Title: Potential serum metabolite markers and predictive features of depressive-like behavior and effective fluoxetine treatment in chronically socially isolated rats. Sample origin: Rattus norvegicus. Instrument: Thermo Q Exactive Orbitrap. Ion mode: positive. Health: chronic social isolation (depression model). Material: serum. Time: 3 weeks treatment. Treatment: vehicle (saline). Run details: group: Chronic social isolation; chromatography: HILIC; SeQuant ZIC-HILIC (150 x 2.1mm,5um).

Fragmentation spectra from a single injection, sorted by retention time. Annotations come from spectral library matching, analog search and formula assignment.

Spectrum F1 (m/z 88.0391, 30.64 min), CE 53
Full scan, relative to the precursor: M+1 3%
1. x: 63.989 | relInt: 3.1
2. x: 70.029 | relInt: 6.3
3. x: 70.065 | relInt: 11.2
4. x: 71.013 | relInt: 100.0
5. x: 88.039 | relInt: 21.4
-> Composition C3H6NO2+; not identified further. (p = 1.00).
Peak formulas, by exact mass: 88.039 = C3H6NO2+ (precursor); 71.013 = C3H3O2+; 70.029 = C3H4NO+

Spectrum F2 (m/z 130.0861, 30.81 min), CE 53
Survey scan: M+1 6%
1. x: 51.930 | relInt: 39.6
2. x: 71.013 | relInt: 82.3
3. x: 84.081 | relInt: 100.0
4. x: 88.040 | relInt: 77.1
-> Composition C6H12NO2+; not identified further. Likely class: Carboxylic acids and derivatives. (p = 0.99).
Peak formulas, by exact mass: 88.040 = C3H6NO2+; 84.081 = C5H10N+; 71.013 = C3H3O2+

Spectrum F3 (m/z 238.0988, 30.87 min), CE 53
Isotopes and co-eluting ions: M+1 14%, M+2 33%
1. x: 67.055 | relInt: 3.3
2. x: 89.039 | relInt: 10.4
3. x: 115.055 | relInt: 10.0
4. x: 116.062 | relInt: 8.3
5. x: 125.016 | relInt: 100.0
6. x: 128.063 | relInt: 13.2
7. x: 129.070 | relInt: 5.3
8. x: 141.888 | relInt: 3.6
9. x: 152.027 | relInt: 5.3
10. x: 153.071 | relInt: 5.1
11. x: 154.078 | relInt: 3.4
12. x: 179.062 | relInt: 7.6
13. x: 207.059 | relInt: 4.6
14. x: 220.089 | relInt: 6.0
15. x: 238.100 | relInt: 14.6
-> Tentative: Ketamine (C13H16ClNO, [M+H]+), CNC1(c2ccccc2Cl)CCCCC1=O, or a close isomer. Compound class: Benzenoids / Benzene and substituted derivatives.
Peak formulas, by exact mass: 238.100 = C13H17ClNO+ (precursor); 152.027 = C8H7ClN+; 129.070 = C10H9+; 128.063 = C10H8+•; 125.016 = C7H6Cl+; 115.055 = C9H7+; 89.039 = C7H5+; 67.055 = C5H7+

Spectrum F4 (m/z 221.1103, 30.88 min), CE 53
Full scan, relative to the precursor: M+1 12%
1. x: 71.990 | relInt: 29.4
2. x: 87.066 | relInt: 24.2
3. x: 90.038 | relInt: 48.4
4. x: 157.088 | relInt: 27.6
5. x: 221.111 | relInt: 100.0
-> [M+H]+ of C12H16N2S: Xylazine, Cc1cccc(C)c1NC1=NCCCS1. Likely class: Benzene and substituted derivatives. (p = 0.96).
Chance of each structure for C12H16N2S [M+H]+: Xylazine, Cc1cccc(C)c1NC1=NCCCS1 (96%); other (4%)
Peak formulas, by exact mass: 221.111 = C12H17N2S+ (precursor); 157.088 = C11H11N+•; 90.038 = C3H8NS+; 71.990 = C2H2NS+

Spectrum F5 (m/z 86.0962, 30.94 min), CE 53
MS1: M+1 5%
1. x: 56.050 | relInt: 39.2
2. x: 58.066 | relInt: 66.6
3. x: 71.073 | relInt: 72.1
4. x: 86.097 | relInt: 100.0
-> Composition C5H12N+; not identified further. Likely class: Organonitrogen compounds. (p = 1.00).
Peak formulas, by exact mass: 86.097 = C5H12N+ (precursor); 58.066 = C3H8N+; 56.050 = C3H6N+

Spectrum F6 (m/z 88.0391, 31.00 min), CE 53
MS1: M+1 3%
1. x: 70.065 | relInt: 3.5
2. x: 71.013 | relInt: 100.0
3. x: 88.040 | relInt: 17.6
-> Composition C3H6NO2+; not identified further. (p = 1.00).
Peak formulas, by exact mass: 88.040 = C3H6NO2+ (precursor); 71.013 = C3H3O2+

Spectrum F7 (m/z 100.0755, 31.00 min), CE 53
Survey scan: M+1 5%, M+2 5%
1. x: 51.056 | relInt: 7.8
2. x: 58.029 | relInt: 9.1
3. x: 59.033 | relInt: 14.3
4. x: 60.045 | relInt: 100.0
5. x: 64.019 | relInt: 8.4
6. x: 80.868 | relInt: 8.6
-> Composition C5H10NO+; not identified further. (p = 1.00).
Peak formulas, by exact mass: 60.045 = C2H6NO+; 58.029 = C2H4NO+

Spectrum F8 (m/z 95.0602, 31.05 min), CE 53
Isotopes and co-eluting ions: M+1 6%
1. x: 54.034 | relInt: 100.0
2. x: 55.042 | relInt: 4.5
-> Composition C5H7N2+; not identified further. (p = 0.98).
Peak formulas, by exact mass: 54.034 = C3H4N+

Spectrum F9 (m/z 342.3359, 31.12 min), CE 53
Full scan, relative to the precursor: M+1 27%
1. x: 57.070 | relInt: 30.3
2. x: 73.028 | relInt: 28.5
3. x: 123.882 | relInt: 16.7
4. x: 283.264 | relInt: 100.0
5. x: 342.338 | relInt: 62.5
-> Composition C21H44NO2+; not identified further. (p = 0.98).
Chance of each structure for C21H44NO2 [M]+: hexadecanoylcholine, CCCCCCCCCCCCCCCC(=O)OCC[N+](C)(C)C (27%); other (73%)
Peak formulas, by exact mass: 342.338 = C21H44NO2+ (precursor); 283.264 = C18H35O2+; 73.028 = C3H5O2+; 57.070 = C4H9+

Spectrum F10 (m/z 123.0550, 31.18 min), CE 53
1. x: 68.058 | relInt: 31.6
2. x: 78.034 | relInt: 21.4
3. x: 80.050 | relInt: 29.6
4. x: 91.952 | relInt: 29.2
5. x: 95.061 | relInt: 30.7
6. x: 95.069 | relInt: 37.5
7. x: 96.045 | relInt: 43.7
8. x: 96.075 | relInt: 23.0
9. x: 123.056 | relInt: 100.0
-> Ion C6H7N2O+, likely [M+H]+ of C6H6N2O; structure open. (p = 0.94).
Chance of each structure for C6H6N2O [M+H]+: Nicotinamide, NC(=O)c1cccnc1 (5%); 2-amino-4-iminocyclohexa-2,5-dien-1-one, N=C1C=CC(=O)C(N)=C1 (5%); Isonicotinamide, NC(=O)c1ccncc1 (5%); 4,5-dihydro-1H-pyrrolo[3,4-b]pyrrol-6-one, O=C1NCc2cc[nH]c21 (3%); other (82%)
Peak formulas, by exact mass: 123.056 = C6H7N2O+ (precursor); 96.045 = C5H6NO+; 95.061 = C5H7N2+; 80.050 = C5H6N+; 78.034 = C5H4N+

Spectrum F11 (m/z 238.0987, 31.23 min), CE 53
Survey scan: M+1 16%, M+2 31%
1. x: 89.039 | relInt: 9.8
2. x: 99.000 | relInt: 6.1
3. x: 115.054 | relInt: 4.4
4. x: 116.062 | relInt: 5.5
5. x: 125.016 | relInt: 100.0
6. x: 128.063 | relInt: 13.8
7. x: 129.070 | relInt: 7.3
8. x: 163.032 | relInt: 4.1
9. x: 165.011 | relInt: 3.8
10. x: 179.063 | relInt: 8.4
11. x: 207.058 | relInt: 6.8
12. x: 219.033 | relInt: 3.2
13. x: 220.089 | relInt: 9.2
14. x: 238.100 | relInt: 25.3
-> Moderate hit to Ketamine, CNC1(c2ccccc2Cl)CCCCC1=O; C13H16ClNO as [M+H]+. The formula is firmer than the structure. Class: Benzenoids > Benzene and substituted derivatives.
Peak formulas, by exact mass: 238.100 = C13H17ClNO+ (precursor); 165.011 = C9H6ClO+; 163.032 = C10H8Cl+; 129.070 = C10H9+; 128.063 = C10H8+•; 125.016 = C7H6Cl+; 115.054 = C9H7+; 99.000 = C5H4Cl+; 89.039 = C7H5+

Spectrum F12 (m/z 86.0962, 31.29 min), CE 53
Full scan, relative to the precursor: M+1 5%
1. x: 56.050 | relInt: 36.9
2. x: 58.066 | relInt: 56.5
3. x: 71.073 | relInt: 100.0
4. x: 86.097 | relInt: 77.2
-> Composition C5H12N+; not identified further. Likely class: Organonitrogen compounds. (p = 1.00).
Peak formulas, by exact mass: 86.097 = C5H12N+ (precursor); 58.066 = C3H8N+; 56.050 = C3H6N+

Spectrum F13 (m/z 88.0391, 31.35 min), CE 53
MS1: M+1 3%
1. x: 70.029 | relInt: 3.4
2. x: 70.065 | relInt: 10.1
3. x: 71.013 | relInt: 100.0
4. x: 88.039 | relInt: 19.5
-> Composition C3H6NO2+; not identified further. (p = 1.00).
Peak formulas, by exact mass: 88.039 = C3H6NO2+ (precursor); 71.013 = C3H3O2+

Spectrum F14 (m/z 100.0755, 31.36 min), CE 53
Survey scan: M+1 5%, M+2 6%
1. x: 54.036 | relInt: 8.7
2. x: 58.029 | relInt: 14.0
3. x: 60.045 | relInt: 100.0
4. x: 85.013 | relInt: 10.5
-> Composition C5H10NO+; not identified further. (p = 0.99).
Chance of each structure for C5H9NO [M+H]+: alpha-Valerolactam, CCCC1NC1=O (12%); butan-2-one cyanohydrin, CCC(C)(O)C#N (7%); N-but-3-ynyl-N-methylhydroxylamine, C#CCCN(C)O (4%); other (77%)
Peak formulas, by exact mass: 60.045 = C2H6NO+; 58.029 = C2H4NO+

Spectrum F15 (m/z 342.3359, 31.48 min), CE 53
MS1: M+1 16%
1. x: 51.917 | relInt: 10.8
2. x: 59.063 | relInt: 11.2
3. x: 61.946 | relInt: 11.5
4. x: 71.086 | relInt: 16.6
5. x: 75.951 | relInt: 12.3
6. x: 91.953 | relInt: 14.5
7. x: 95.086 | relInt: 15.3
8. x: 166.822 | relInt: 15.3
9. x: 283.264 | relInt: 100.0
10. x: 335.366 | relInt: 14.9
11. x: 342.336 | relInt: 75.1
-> Composition C21H44NO2+; not identified further. (p = 0.93).
Chance of each structure: hexadecanoylcholine, CCCCCCCCCCCCCCCC(=O)OCC[N+](C)(C)C as [M]+ (39%); 3-methylbutyl hexadec-9-enoate, CCCCCCC=CCCCCCCCC(=O)OCCC(C)C as [M+NH4]+ (6%); other (55%)
Peak formulas, by exact mass: 342.336 = C21H44NO2+ (precursor); 283.264 = C18H35O2+; 95.086 = C7H11+; 71.086 = C5H11+

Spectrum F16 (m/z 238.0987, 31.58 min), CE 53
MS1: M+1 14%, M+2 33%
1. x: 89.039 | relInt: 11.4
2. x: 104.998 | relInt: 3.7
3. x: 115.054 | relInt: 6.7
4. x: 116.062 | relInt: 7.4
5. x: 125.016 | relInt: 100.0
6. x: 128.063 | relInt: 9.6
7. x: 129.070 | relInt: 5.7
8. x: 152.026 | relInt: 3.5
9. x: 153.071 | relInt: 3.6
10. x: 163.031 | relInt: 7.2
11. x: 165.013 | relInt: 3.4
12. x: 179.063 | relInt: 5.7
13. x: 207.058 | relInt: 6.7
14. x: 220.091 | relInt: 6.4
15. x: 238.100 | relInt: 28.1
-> Level 3: C13H16ClNO | [M+H]+ | Ketamine or isomer | CNC1(c2ccccc2Cl)CCCCC1=O. (Benzenoids / Benzene and substituted derivatives).
Peak formulas, by exact mass: 238.100 = C13H17ClNO+ (precursor); 163.031 = C10H8Cl+; 152.026 = C8H7ClN+; 129.070 = C10H9+; 125.016 = C7H6Cl+; 115.054 = C9H7+; 89.039 = C7H5+

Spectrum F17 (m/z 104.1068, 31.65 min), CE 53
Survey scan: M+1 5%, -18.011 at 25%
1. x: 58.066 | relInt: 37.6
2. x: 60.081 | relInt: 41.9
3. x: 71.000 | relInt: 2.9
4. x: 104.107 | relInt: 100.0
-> Composition C5H14NO+; not identified further. Likely class: Organonitrogen compounds. (p = 1.00).
Peak formulas, by exact mass: 104.107 = C5H14NO+ (precursor); 60.081 = C3H10N+; 58.066 = C3H8N+

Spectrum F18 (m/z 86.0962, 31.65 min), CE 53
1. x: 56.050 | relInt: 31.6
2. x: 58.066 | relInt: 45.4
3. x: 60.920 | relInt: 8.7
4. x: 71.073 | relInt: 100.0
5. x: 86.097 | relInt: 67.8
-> Composition C5H12N+; not identified further. Likely class: Organonitrogen compounds. (p = 1.00).
Peak formulas, by exact mass: 86.097 = C5H12N+ (precursor); 58.066 = C3H8N+; 56.050 = C3H6N+

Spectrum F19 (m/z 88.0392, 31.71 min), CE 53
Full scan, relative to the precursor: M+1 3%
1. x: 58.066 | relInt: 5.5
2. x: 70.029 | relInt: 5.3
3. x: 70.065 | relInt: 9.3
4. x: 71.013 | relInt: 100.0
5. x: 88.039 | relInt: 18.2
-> Composition C3H6NO2+; not identified further. (p = 1.00).
Peak formulas, by exact mass: 88.039 = C3H6NO2+ (precursor); 71.013 = C3H3O2+; 70.029 = C3H4NO+

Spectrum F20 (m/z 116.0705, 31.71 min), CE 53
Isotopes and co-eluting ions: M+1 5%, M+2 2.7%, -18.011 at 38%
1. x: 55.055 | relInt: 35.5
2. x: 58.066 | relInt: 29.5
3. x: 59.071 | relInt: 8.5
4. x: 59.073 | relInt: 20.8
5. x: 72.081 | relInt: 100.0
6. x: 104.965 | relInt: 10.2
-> Composition C5H10NO2+; not identified further. (p = 1.00).
Peak formulas, by exact mass: 72.081 = C4H10N+; 58.066 = C3H8N+; 55.055 = C4H7+
